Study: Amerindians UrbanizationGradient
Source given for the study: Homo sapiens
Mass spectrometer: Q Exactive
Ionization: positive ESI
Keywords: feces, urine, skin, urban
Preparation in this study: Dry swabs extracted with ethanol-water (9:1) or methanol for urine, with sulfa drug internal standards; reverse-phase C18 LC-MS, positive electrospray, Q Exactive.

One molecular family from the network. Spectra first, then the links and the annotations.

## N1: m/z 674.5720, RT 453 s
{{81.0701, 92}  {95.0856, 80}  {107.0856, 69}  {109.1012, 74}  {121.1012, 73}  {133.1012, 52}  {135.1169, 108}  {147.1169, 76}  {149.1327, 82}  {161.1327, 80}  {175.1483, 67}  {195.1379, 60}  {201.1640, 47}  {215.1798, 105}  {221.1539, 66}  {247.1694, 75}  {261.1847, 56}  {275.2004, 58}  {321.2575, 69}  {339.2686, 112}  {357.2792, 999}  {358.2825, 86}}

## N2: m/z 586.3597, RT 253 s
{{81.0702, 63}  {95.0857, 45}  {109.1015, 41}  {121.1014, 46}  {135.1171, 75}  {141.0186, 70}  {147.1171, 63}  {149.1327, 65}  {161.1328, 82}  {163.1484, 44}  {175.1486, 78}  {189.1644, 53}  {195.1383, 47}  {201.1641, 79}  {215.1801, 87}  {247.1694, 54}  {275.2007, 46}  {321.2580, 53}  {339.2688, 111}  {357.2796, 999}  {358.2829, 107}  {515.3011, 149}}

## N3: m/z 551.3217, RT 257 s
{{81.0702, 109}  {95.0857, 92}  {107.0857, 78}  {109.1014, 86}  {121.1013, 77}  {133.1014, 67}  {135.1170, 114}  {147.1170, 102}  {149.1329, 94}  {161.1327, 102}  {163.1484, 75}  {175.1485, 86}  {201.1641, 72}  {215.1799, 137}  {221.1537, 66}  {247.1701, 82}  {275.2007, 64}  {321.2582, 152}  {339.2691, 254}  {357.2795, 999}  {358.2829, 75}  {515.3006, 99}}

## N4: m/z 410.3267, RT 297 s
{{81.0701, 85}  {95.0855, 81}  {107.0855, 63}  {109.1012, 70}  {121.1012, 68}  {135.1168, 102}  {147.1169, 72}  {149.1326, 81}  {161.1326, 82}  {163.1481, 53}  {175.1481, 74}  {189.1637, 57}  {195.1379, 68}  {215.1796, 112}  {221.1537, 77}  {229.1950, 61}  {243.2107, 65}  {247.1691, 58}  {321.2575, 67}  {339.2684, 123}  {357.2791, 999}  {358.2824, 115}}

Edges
N1 - N4: 264.2453 (+C18H32O)
N2 - N4: 176.0331 (+C6H8O6)
N2 - N3: 35.0381 (+H5NO)

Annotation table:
N4: [M+NH4]+, C24H40O4, CC(CCC(=O)O)C1CCC2C3CCC4CC(O)CCC4(C)C3CC(O)C12C, Deoxycholic acid [level 2] The isomer ChenoDeoxyCholic acid (CC(CCC(=O)O)C1CCC2C3C(O)CC4CC(O)CCC4(C)C3CCC12C) fits about as well.
N1: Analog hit: *OC1CCC2(C)C(CCC3C2CC(=O)C2(C)C(C(C)CCC(=O)O)CCC32)C1 with * = one 18:1 acyl chain | [M+NH4]+ | delta +2.0157 | +H2. Ion C42H76NO5+, neutral C42H72O5. The formula is firmer than the structure.
N2: Fragment formulas: 515.3011 C30H43O7+, 357.2796 C24H37O2+, 215.1801 C16H23+. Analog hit: ChenoDeoxyCholic acid | CC(CCC(=O)O)C1CCC2C3C(O)CC4CC(O)CCC4(C)C3CCC12C | [M+NH4]+ | delta +176.0321 | +C6H8O6. Ion C30H52NO10+, neutral C30H48O10. The link is tentative.
N3: Composition C30H47O9+; not identified further.
